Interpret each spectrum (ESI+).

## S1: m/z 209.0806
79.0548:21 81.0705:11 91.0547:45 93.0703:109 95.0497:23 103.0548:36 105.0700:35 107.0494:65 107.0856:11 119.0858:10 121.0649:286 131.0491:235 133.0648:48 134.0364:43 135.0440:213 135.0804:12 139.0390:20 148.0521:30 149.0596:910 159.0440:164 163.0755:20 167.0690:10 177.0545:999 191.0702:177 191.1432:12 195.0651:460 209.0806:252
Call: Main product ions: 195.0651 C10H11O4+, 177.0545 C10H9O3+, 149.0596 C9H9O2+, 135.0440 C8H7O2+, 131.0491 C9H7O+, 121.0649 C8H9O+. Ion formula C11H13O4+; adduct and structure open. It comes off at 0.0 min.

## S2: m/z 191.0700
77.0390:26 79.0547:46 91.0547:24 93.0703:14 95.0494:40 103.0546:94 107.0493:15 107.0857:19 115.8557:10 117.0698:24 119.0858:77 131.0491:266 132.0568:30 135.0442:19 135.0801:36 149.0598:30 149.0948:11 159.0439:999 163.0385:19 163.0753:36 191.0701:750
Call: Peaks explained: 159.0439 C10H7O2+, 131.0491 C9H7O+. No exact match. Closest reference: Sinapyl alcohol, COc1cc(C=CCO)cc(OC)c1O ([M+H-H2O]+ 193.0859), shifted by -2.0157 (-H2). That gives C11H11O3+. The scaffold is a hypothesis. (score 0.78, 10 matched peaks) Possibly an in-source product of S1. It comes off at 0.0 min.

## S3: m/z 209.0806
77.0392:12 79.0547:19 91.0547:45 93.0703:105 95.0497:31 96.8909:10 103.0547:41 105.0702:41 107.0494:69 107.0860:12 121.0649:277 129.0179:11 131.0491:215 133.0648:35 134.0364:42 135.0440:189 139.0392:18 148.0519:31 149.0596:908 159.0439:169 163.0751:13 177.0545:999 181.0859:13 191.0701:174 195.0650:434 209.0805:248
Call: Assigned ions: 195.0650 C10H11O4+, 177.0545 C10H9O3+, 149.0596 C9H9O2+, 135.0440 C8H7O2+, 131.0491 C9H7O+, 121.0649 C8H9O+. Ion formula C11H13O4+; adduct and structure open. It comes off at 0.1 min.

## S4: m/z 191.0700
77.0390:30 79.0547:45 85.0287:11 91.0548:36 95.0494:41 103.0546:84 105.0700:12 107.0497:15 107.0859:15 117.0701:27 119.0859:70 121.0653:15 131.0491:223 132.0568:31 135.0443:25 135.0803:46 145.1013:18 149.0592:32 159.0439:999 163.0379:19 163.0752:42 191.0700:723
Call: Peaks explained: 159.0439 C10H7O2+, 131.0491 C9H7O+. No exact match. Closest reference: Sinapyl alcohol, COc1cc(C=CCO)cc(OC)c1O ([M+H-H2O]+ 193.0859), shifted by -2.0157 (-H2). That gives C11H11O3+. The formula is firmer than the structure. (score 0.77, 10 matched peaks) Co-elutes with S3, which gives this ion as a fragment: possibly formed in the source. It comes off at 0.1 min.

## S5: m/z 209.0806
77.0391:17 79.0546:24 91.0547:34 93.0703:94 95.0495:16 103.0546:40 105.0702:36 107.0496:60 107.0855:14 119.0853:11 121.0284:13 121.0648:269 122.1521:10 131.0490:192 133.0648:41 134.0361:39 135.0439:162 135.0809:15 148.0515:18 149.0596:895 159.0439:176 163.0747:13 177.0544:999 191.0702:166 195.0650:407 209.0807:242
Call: Main product ions: 195.0650 C10H11O4+, 177.0544 C10H9O3+, 159.0439 C10H7O2+, 149.0596 C9H9O2+, 131.0490 C9H7O+, 121.0648 C8H9O+. Ion formula C11H13O4+; adduct and structure open. It comes off at 0.2 min.

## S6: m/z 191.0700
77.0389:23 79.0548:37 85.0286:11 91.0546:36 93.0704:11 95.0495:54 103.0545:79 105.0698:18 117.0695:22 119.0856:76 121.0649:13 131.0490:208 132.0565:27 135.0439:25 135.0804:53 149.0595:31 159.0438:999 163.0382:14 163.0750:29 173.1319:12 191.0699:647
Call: Level 3: related to the [M+H-H2O]+ ion of Sinapyl alcohol, COc1cc(C=CCO)cc(OC)c1O, with -H2 (-2.0157 Da). That gives C11H11O3+. The scaffold is a hypothesis. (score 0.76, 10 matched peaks) May be an in-source fragment of S5. It comes off at 0.2 min.

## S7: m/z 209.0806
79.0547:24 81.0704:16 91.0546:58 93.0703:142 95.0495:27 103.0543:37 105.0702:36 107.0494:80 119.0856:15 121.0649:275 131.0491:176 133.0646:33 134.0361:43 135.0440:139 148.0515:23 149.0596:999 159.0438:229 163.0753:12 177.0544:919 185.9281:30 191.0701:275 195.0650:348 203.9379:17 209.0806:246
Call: Ion formula C11H13O4+; adduct and structure open. It comes off at 0.3 min.

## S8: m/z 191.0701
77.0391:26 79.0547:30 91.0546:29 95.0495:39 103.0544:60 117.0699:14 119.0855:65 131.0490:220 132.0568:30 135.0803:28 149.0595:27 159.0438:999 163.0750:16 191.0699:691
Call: Peaks explained: 159.0438 C10H7O2+, 131.0490 C9H7O+, 119.0855 C9H11+. Level 3: related to the [M+H-H2O]+ ion of Sinapyl alcohol, COc1cc(C=CCO)cc(OC)c1O, with -H2 (-2.0157 Da). Ion formula C11H11O3+. The formula is firmer than the structure. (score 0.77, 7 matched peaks) Possibly an in-source product of S7. It comes off at 0.3 min.

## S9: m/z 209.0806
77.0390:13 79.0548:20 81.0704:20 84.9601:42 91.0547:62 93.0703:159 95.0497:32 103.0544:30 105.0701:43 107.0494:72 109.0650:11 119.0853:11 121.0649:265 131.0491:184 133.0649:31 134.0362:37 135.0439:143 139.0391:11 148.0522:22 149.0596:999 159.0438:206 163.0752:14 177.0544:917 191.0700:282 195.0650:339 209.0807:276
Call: Ion formula C11H13O4+; adduct and structure open. It comes off at 0.4 min.

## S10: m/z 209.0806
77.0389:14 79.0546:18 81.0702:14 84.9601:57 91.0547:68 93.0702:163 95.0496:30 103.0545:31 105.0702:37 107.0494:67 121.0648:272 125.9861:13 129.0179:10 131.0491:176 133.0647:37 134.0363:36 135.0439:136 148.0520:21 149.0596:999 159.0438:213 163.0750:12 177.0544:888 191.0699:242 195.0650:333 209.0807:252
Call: Fragment formulas: 195.0650 C10H11O4+, 177.0544 C10H9O3+, 149.0596 C9H9O2+, 121.0648 C8H9O+. Ion formula C11H13O4+; adduct and structure open. It comes off at 0.5 min.

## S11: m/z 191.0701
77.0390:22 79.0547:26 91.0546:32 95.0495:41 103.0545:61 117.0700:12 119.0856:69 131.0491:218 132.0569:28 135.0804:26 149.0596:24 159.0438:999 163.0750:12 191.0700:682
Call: Assigned ions: 159.0438 C10H7O2+, 131.0491 C9H7O+, 119.0856 C9H11+. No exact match. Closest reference: Sinapyl alcohol, COc1cc(C=CCO)cc(OC)c1O ([M+H-H2O]+ 193.0859), shifted by -2.0157 (-H2). Ion formula C11H11O3+. The formula is firmer than the structure. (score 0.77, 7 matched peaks) Possibly an in-source product of S10. It comes off at 0.5 min.

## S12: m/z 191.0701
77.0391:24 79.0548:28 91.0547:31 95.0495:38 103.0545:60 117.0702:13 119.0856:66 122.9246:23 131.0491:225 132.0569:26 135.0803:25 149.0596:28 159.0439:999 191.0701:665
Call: Main product ions: 159.0439 C10H7O2+, 131.0491 C9H7O+, 119.0856 C9H11+, 103.0545 C8H7+. Ion formula C11H11O3+; adduct and structure open. It comes off at 0.6 min.

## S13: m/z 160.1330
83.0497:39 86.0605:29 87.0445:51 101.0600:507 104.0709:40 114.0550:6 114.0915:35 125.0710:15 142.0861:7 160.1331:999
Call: Main product ions: 104.0709 C4H10NO2+, 101.0600 C5H9O2+, 87.0445 C4H7O2+. Ion formula C8H18NO2+; adduct and structure open. It comes off at 0.6 min.

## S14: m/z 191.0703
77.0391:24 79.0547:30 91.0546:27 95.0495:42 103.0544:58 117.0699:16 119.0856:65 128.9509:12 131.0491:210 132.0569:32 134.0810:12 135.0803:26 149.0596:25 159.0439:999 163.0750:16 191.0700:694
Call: Peaks explained: 159.0439 C10H7O2+, 131.0491 C9H7O+, 119.0856 C9H11+, 103.0544 C8H7+. Ion formula C11H11O3+; adduct and structure open. It comes off at 0.7 min.

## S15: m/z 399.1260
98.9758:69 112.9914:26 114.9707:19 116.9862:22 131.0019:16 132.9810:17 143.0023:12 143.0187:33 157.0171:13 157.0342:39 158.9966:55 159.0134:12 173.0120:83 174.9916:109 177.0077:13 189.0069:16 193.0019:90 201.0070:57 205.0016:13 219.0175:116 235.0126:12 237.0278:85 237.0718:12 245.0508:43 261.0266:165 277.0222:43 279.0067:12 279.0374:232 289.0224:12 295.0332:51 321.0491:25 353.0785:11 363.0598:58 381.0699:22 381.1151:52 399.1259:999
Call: Unknown. It comes off at 0.7 min.

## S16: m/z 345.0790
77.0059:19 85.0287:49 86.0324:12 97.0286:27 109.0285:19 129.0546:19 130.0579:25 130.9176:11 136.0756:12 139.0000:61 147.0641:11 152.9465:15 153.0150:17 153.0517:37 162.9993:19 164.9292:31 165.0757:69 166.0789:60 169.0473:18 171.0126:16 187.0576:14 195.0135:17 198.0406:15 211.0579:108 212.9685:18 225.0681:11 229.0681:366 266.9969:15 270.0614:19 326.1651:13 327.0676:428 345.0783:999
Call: Main product ions: 327.0676 C12H16NaO9+, 229.0681 C8H14NaO6+, 211.0579 C8H12NaO5+. Likely formula C12H18O10 ([M+Na]+, ion C12H18NaO10+). It comes off at 0.7 min.
Structure candidates for C12H18O10 [M+Na]+, most likely first: Lepidimoic acid, CC1OC(O)C(OC2OC(C(=O)O)=CC(O)C2O)C(O)C1O: 0.37; CC(O)C(O)C(O)C(C=O)OC1OC(C(=O)O)=CC(O)C1O: 0.14; CC(O)C1OC(O)C(OC2OC(C(=O)O)=CC(O)C2O)C1O: 0.04; other: 0.45

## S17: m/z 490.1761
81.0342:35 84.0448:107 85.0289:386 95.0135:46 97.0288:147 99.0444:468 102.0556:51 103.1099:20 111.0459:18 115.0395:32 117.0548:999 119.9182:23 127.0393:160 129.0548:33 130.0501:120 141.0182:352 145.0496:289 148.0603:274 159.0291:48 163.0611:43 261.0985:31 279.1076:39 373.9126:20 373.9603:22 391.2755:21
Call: Peaks explained: 141.0182 C6H5O4+, 117.0548 C5H9O3+, 99.0444 C5H7O2+, 85.0289 C4H5O2+. Ion formula C17H32NO15+; adduct and structure open. It comes off at 0.7 min.

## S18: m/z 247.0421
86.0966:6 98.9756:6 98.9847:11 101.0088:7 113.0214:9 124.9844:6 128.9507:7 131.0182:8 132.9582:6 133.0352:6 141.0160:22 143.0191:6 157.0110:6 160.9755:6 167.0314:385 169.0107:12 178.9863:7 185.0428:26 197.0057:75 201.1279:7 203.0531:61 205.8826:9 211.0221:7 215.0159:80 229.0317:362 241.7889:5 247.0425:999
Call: Fragments: 229.0317 C7H10NaO7+, 215.0159 C6H8NaO7+, 167.0314 C6H8NaO4+. Likely formula C7H12O8 ([M+Na]+, ion C7H12NaO8+). It comes off at 0.7 min.

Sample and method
Species: Stachytarpheta cayennensis
Mass spectrometer: Q Exactive
Material: plant
Method: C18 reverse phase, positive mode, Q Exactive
Latitude and longitude as deposited: 21.62 N, 158.01 W
Extract: methanol-water (4:1)
Title: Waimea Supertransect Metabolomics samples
